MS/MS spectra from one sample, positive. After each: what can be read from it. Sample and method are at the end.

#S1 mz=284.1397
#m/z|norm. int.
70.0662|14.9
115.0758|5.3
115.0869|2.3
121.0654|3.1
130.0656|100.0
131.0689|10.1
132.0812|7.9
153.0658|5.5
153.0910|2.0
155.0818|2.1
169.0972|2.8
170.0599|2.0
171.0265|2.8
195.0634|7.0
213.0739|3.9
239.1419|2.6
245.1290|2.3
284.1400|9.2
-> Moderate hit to cyclo(L-Trp-L-Pro), O=C1NC(Cc2c[nH]c3ccccc23)C(=O)N2CCCC12; C16H17N3O2 as [M+H]+. The formula is firmer than the structure. Belongs to Organic acids and derivatives / Carboxylic acids and derivatives. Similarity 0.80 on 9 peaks. RT = 242 s.
Peaks: 115.0869: C5H11N2O+; 130.0656: C9H8N+; 132.0812: C9H10N+; 153.0658: C7H9N2O2+; 155.0818: C7H11N2O2+; 170.0599: C11H8NO+; 284.1400: C16H18N3O2+ precursor

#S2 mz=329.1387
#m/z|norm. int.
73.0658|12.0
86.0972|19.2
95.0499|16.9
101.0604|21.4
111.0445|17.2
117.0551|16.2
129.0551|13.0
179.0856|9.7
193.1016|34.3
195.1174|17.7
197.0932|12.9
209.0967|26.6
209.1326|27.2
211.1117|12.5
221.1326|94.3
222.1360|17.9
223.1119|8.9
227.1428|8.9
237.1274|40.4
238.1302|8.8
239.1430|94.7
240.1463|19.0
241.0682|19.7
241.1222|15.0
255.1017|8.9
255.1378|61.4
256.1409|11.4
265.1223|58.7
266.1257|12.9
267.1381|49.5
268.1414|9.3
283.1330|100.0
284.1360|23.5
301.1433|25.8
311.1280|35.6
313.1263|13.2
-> The ion is best explained as C19H21O5+. RT = 231 s.
Peaks: 73.0658: C4H9O+; 95.0499: C6H7O+; 101.0604: C5H9O2+; 111.0445: C6H7O2+; 117.0551: C5H9O3+; 129.0551: C6H9O3+; 179.0856: C14H11+; 193.1016: C15H13+; 195.1174: C15H15+; 209.0967: C15H13O+; 209.1326: C16H17+; 211.1117: C15H15O+; 221.1326: C17H17+; 223.1119: C16H15O+; 237.1274: C17H17O+ (C2H4O4 lost); 239.1430: C17H19O+ (C2H2O4 lost); 241.1222: C16H17O2+ (C3H4O3 lost); 255.1017: C16H15O3+ (C3H6O2 lost); 255.1378: C17H19O2+ (C2H2O3 lost); 265.1223: C18H17O2+ (CH2O2 + H2O lost); 267.1381: C18H19O2+ (CH2O3 lost); 283.1330: C18H19O3+ (CH2O2 lost); 301.1433: C18H21O4+ (CO lost); 311.1280: C19H19O4+ (H2O lost)

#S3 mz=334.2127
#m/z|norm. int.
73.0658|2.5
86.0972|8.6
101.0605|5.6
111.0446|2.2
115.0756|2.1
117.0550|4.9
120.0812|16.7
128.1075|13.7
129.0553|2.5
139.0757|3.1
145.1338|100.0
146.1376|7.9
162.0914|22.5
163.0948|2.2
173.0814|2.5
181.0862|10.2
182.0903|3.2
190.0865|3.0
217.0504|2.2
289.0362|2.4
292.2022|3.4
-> Ion C18H28N3O3+; neutral C18H27N3O3, RDBE 7; structure open. RT = 240 s.
Peaks: 86.0972: C5H12N+; 101.0605: C5H9O2+; 117.0550: C5H9O3+; 120.0812: C8H10N+; 128.1075: C7H14NO+; 145.1338: C7H17N2O+; 162.0914: C10H12NO+; 181.0862: C10H13O3+

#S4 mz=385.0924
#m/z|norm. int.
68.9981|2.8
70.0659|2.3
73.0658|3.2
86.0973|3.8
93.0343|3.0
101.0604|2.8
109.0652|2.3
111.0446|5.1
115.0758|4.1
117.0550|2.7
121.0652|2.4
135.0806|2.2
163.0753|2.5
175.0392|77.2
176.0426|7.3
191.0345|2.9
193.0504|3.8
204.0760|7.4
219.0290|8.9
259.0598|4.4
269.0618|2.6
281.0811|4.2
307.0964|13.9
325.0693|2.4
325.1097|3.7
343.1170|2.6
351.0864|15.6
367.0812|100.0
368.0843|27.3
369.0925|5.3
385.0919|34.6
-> The ion is best explained as C20H17O8+. RT = 276 s.
Peaks: 111.0446: C6H7O2+; 175.0392: C10H7O3+; 219.0290: C11H7O5+; 281.0811: C17H13O4+; 307.0964: C19H15O4+ (CH2O4 lost); 367.0812: C20H15O7+ (H2O lost); 385.0919: C20H17O8+ precursor

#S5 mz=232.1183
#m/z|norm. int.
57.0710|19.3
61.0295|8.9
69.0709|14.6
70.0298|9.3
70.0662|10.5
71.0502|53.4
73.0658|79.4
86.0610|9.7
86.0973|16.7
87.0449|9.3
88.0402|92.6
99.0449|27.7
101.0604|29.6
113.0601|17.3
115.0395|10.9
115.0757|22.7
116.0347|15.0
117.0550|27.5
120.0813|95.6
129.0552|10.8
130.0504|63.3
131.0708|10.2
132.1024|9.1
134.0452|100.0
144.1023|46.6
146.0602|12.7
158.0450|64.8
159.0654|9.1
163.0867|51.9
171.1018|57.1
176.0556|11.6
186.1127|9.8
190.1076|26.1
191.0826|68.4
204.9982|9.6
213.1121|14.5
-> Likely formula C10H17NO5 ([M+H]+, ion C10H18NO5+). Class: Carboxylic acids and derivatives. RT = 246 s.
Peaks: 57.0710: C4H9+; 61.0295: C2H5O2+; 69.0709: C5H9+; 70.0298: C3H4NO+; 70.0662: C4H8N+; 71.0502: C4H7O+; 73.0658: C4H9O+; 86.0610: C4H8NO+; 86.0973: C5H12N+; 87.0449: C4H7O2+; 88.0402: C3H6NO2+; 99.0449: C5H7O2+; 101.0604: C5H9O2+; 113.0601: C6H9O2+; 115.0395: C5H7O3+; 115.0757: C6H11O2+; 116.0347: C4H6NO3+; 117.0550: C5H9O3+; 120.0813: C8H10N+; 129.0552: C6H9O3+; 130.0504: C5H8NO3+; 131.0708: C6H11O3+; 132.1024: C6H14NO2+; 134.0452: C4H8NO4+ (C6H10O lost); 144.1023: C7H14NO2+ (C3H4O3 lost); 146.0602: C9H8NO+ (CH10O4 lost); 158.0450: C6H8NO4+ (C4H10O lost); 159.0654: C7H11O4+ (C3H7NO lost); 171.1018: C9H15O3+ (CH3NO2 lost); 176.0556: C6H10NO5+ (C4H8 lost); 186.1127: C9H16NO3+ (CH2O2 lost); 190.1076: C8H16NO4+ (C2H2O lost)

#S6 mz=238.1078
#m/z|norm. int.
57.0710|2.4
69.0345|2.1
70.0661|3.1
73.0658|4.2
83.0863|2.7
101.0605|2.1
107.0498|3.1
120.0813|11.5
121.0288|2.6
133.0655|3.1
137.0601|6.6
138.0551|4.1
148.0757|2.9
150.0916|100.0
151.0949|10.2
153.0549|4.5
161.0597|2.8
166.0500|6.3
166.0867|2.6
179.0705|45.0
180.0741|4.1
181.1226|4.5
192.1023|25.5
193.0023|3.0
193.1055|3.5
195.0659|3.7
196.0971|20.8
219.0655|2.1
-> C12H15NO4, [M+H]+: N-Acetyl-O-methyltyrosine or an isomer (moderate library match). COc1ccc(CC(NC(C)=O)C(=O)O)cc1. Class: Organic acids and derivatives > Carboxylic acids and derivatives. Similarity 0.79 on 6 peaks. RT = 260 s.
Peaks: 133.0655: C9H9O+; 137.0601: C8H9O2+; 150.0916: C9H12NO+ (C3H4O3 lost); 161.0597: C10H9O2+ (C2H7NO2 lost); 179.0705: C10H11O3+ (C2H5NO lost); 192.1023: C11H14NO2+ (CH2O2 lost); 196.0971: C10H14NO3+ (C2H2O lost)

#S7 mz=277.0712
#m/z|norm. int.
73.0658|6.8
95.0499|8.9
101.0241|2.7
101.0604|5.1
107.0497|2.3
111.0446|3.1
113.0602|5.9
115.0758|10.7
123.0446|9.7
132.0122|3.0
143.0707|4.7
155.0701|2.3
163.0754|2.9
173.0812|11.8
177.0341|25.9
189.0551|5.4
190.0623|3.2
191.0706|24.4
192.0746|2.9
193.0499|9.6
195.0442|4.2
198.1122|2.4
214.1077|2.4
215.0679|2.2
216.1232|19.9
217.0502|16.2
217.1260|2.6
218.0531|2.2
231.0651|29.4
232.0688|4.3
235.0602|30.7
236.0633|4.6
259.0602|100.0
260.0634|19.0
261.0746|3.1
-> Likely formula C14H12O6 ([M+H]+, ion C14H13O6+). RT = 234 s.
Peaks: 95.0499: C6H7O+; 113.0602: C6H9O2+; 123.0446: C7H7O2+; 189.0551: C11H9O3+ (C3H4O3 lost); 191.0706: C11H11O3+ (C3H2O3 lost); 193.0499: C10H9O4+ (C4H4O2 lost); 195.0442: C13H7O2+ (CH6O4 lost); 217.0502: C12H9O4+ (C2H4O2 lost); 231.0651: C13H11O4+ (CH2O2 lost); 235.0602: C12H11O5+ (C2H2O lost); 259.0602: C14H11O5+ (H2O lost)

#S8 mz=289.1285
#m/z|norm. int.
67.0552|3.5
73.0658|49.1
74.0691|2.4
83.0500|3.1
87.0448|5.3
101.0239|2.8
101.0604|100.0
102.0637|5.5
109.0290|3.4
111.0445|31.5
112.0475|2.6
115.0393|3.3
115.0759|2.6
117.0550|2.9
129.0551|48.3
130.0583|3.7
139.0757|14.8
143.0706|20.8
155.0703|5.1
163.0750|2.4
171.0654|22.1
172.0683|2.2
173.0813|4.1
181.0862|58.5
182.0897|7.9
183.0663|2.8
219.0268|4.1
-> Level 4: C13H20O7 | [M+H]+. RT = 276 s.
Peaks: 73.0658: C4H9O+; 87.0448: C4H7O2+; 101.0604: C5H9O2+; 111.0445: C6H7O2+; 129.0551: C6H9O3+; 139.0757: C8H11O2+; 143.0706: C7H11O3+; 155.0703: C8H11O3+; 171.0654: C8H11O4+; 173.0813: C8H13O4+; 181.0862: C10H13O3+

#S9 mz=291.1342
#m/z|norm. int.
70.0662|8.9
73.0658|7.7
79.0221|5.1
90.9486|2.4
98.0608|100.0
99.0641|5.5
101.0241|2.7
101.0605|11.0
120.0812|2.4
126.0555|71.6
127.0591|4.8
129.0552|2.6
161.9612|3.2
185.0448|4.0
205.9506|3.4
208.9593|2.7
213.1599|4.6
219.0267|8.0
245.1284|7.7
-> Likely formula C15H18N2O4 ([M+H]+, ion C15H19N2O4+). Class: Carboxylic acids and derivatives. RT = 258 s.
Peaks: 70.0662: C4H8N+; 73.0658: C4H9O+; 98.0608: C5H8NO+; 101.0605: C5H9O2+; 126.0555: C6H8NO2+; 245.1284: C14H17N2O2+ (CH2O2 lost)
Ranked candidates for C15H18N2O4 [M+H]+: O=CN1CCCC1C(=O)NC(Cc1ccccc1)C(=O)O (in silico) (13%); O=C(CN1CCCC1=O)NC(Cc1ccccc1)C(=O)O (5%); none of these (82%)

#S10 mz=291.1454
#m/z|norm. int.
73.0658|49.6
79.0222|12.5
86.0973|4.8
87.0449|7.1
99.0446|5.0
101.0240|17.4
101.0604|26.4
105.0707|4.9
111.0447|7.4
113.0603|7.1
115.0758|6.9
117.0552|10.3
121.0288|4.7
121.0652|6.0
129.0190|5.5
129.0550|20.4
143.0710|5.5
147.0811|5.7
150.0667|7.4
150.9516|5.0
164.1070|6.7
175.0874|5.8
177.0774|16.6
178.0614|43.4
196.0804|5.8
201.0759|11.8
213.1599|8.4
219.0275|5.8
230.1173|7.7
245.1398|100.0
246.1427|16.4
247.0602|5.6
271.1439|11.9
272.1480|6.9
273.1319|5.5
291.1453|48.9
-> Best formula C14H18N4O3 as [M+H]+; not identified further. RT = 237 s.
Peaks: 73.0658: C4H9O+; 86.0973: C5H12N+; 87.0449: C4H7O2+; 99.0446: C5H7O2+; 101.0240: C4H5O3+; 101.0604: C5H9O2+; 105.0707: C8H9+; 111.0447: C6H7O2+; 113.0603: C6H9O2+; 115.0758: C6H11O2+; 117.0552: C5H9O3+; 121.0288: C7H5O2+; 121.0652: C8H9O+; 129.0550: C6H9O3+; 143.0710: C7H11O3+; 147.0811: C10H11O+; 150.0667: C7H8N3O+; 164.1070: C10H14NO+; 175.0874: C10H11N2O+; 177.0774: C8H9N4O+; 178.0614: C8H8N3O2+; 245.1398: C13H17N4O+ (CH2O2 lost); 291.1453: C14H19N4O3+ precursor

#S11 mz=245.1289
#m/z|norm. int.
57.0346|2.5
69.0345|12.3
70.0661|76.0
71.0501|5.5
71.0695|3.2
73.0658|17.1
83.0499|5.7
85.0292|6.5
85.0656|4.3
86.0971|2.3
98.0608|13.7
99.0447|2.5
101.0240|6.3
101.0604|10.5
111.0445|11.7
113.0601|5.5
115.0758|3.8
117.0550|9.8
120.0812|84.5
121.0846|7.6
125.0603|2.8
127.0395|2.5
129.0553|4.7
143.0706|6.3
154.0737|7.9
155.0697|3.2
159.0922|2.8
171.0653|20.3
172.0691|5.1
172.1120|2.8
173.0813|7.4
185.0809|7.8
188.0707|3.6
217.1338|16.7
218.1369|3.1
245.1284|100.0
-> Likely formula C14H16N2O2 ([M+H]+, ion C14H17N2O2+). RT = 275 s.
Peaks: 69.0345: C4H5O+; 70.0661: C4H8N+; 71.0501: C4H7O+; 73.0658: C4H9O+; 83.0499: C5H7O+; 85.0292: C4H5O2+; 85.0656: C5H9O+; 98.0608: C5H8NO+; 101.0604: C5H9O2+; 111.0445: C6H7O2+; 113.0601: C6H9O2+; 115.0758: C6H11O2+; 120.0812: C8H10N+; 188.0707: C11H10NO2+ (C3H7N lost); 217.1338: C13H17N2O+ (CO lost)
Ranked candidates for C14H16N2O2 [M+H]+: cyclo(L-Phe-D-Pro), O=C1NC(Cc2ccccc2)C(=O)N2CCCC12 (24%); none of these (76%)

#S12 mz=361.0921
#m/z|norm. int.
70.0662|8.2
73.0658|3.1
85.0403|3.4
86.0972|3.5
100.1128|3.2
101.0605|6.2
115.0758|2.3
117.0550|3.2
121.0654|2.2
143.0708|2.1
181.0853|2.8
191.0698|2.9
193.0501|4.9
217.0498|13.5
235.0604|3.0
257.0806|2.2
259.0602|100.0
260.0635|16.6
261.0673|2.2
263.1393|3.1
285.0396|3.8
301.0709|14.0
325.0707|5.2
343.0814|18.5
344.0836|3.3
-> Likely formula C18H16O8 ([M+H]+, ion C18H17O8+). RT = 245 s.
Peaks: 101.0605: C5H9O2+; 193.0501: C10H9O4+; 217.0498: C12H9O4+; 259.0602: C14H11O5+; 301.0709: C16H13O6+ (C2H4O2 lost); 325.0707: C18H13O6+ (2 H2O lost); 343.0814: C18H15O7+ (H2O lost)

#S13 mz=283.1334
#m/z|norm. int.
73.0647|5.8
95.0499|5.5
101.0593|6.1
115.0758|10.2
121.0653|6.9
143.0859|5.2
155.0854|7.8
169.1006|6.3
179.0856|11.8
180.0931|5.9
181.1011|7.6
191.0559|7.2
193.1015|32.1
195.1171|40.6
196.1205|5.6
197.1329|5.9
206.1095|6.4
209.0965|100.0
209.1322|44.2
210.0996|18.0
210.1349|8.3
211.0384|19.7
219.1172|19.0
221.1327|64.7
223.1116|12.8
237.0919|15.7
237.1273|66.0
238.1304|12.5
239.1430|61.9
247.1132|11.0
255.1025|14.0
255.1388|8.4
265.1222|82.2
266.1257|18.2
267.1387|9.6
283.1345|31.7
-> The ion is C18H19O3+. RT = 231 s.
Peaks: 73.0647: C4H9O+; 95.0499: C6H7O+; 101.0593: C5H9O2+; 115.0758: C6H11O2+; 121.0653: C8H9O+; 143.0859: C11H11+; 155.0854: C12H11+; 179.0856: C14H11+; 181.1011: C14H13+; 193.1015: C15H13+ (C3H6O3 lost); 195.1171: C15H15+ (C3H4O3 lost); 197.1329: C15H17+ (C3H2O3 lost); 209.0965: C15H13O+ (C3H6O2 lost); 219.1172: C17H15+ (CH2O2 + H2O lost); 221.1327: C17H17+ (CH2O3 lost); 223.1116: C16H15O+ (C2H4O2 lost); 237.0919: C16H13O2+ (C2H6O lost); 237.1273: C17H17O+ (CH2O2 lost); 239.1430: C17H19O+ (CO2 lost); 247.1132: C18H15O+ (2 H2O lost); 255.1025: C16H15O3+ (C2H4 lost); 255.1388: C17H19O2+ (CO lost); 265.1222: C18H17O2+ (H2O lost); 283.1345: C18H19O3+ precursor

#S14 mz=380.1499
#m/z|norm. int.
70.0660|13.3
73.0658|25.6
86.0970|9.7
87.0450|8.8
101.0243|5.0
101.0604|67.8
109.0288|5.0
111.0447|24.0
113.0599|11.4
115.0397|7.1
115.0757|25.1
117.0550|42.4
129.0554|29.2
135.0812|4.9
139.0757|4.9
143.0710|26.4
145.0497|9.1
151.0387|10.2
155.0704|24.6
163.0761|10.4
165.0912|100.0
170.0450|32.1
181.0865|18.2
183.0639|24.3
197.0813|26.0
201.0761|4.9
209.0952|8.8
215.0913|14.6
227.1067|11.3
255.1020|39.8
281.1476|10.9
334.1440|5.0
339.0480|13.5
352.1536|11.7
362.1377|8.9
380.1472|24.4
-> Best ion formula, uncertain: C22H22NO5+. RT = 247 s.
Peaks: 70.0660: C4H8N+; 73.0658: C4H9O+; 86.0970: C5H12N+; 87.0450: C4H7O2+; 101.0243: C4H5O3+; 101.0604: C5H9O2+; 109.0288: C6H5O2+; 111.0447: C6H7O2+; 113.0599: C6H9O2+; 115.0397: C5H7O3+; 115.0757: C6H11O2+; 117.0550: C5H9O3+; 129.0554: C6H9O3+; 135.0812: C9H11O+; 139.0757: C8H11O2+; 143.0710: C7H11O3+; 145.0497: C6H9O4+; 151.0387: C8H7O3+; 155.0704: C8H11O3+; 163.0761: C10H11O2+; 165.0912: C10H13O2+; 170.0450: C7H8NO4+; 181.0865: C10H13O3+; 197.0813: C10H13O4+; 201.0761: C9H13O5+; 215.0913: C10H15O5+; 227.1067: C15H15O2+; 255.1020: C16H15O3+; 334.1440: C21H20NO3+ (CH2O2 lost); 380.1472: C22H22NO5+ precursor

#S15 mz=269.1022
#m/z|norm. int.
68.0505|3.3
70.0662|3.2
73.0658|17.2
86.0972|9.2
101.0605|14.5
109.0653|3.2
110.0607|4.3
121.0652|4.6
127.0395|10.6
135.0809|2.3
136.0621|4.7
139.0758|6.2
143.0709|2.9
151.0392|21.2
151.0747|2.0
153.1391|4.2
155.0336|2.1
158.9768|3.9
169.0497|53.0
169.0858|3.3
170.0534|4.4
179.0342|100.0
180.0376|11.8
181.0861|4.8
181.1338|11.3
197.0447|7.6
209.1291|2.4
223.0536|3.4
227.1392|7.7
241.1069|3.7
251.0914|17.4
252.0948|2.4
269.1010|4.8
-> Likely formula C13H16O6 ([M+H]+, ion C13H17O6+). RT = 257 s.
Peaks: 73.0658: C4H9O+; 101.0605: C5H9O2+; 121.0652: C8H9O+; 127.0395: C6H7O3+; 139.0758: C8H11O2+; 151.0392: C8H7O3+; 169.0497: C8H9O4+; 179.0342: C9H7O4+ (C4H10O2 lost); 181.0861: C10H13O3+ (C3H4O3 lost); 197.0447: C9H9O5+ (C4H8O lost); 251.0914: C13H15O5+ (H2O lost); 269.1010: C13H17O6+ precursor

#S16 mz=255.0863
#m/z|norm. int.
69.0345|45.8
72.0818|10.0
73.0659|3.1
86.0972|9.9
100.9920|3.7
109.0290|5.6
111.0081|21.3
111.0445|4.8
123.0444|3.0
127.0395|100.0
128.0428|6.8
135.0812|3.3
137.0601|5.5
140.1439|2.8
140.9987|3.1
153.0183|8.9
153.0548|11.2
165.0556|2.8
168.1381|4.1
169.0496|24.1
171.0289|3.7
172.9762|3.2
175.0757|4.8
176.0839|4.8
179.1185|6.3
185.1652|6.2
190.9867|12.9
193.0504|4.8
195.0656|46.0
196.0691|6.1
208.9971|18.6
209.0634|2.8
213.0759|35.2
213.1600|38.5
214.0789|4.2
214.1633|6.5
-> Likely formula C12H14O6 ([M+H]+, ion C12H15O6+). RT = 260 s.
Peaks: 69.0345: C4H5O+; 109.0290: C6H5O2+; 111.0081: C5H3O3+; 111.0445: C6H7O2+; 127.0395: C6H7O3+; 137.0601: C8H9O2+; 153.0183: C7H5O4+; 153.0548: C8H9O3+; 169.0496: C8H9O4+ (C4H6O2 lost); 175.0757: C11H11O2+ (CH4O4 lost); 193.0504: C10H9O4+ (C2H6O2 lost); 195.0656: C10H11O4+ (C2H4O2 lost); 213.0759: C10H13O5+ (C2H2O lost)

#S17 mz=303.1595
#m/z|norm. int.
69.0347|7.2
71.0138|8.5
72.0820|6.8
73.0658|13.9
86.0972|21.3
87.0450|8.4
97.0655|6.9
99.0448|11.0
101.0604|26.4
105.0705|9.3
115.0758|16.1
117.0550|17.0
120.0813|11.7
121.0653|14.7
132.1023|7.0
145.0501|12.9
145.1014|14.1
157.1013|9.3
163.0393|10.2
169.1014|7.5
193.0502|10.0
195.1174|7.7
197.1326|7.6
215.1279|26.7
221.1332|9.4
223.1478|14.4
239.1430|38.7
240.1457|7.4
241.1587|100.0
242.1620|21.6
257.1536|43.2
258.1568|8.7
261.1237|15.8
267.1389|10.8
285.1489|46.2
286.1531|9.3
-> Level 4: C18H23O4+. RT = 234 s.
Peaks: 69.0347: C4H5O+; 71.0138: C3H3O2+; 73.0658: C4H9O+; 87.0450: C4H7O2+; 97.0655: C6H9O+; 99.0448: C5H7O2+; 101.0604: C5H9O2+; 105.0705: C8H9+; 115.0758: C6H11O2+; 117.0550: C5H9O3+; 121.0653: C8H9O+; 145.0501: C6H9O4+; 145.1014: C11H13+; 157.1013: C12H13+; 163.0393: C9H7O3+; 169.1014: C13H13+; 193.0502: C10H9O4+; 195.1174: C15H15+; 197.1326: C15H17+; 215.1279: C11H19O4+ (C7H4 lost); 221.1332: C17H17+ (CH6O4 lost); 239.1430: C17H19O+ (CH2O2 + H2O lost); 241.1587: C17H21O+ (CH2O3 lost); 257.1536: C17H21O2+ (CH2O2 lost); 267.1389: C18H19O2+ (2 H2O lost); 285.1489: C18H21O3+ (H2O lost)

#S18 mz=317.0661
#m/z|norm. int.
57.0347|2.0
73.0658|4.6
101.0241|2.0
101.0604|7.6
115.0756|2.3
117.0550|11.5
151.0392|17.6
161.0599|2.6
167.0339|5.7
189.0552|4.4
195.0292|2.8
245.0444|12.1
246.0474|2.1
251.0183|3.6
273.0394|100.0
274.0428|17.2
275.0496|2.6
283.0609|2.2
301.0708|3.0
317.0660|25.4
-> Best ion formula, uncertain: C16H13O7+. RT = 249 s.
Peaks: 151.0392: C8H7O3+; 167.0339: C8H7O4+; 189.0552: C11H9O3+; 245.0444: C13H9O5+ (C3H4O2 lost); 273.0394: C14H9O6+ (C2H4O lost); 317.0660: C16H13O7+ precursor

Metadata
Source: Fusarium fujikuroi
Acquired on: Q Exactive
Material: culture extract
Treatment: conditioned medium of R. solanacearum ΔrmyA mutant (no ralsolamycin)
Medium: low-nitrogen ICI medium (6 mM NH4NO3)
Data set: Fusarium
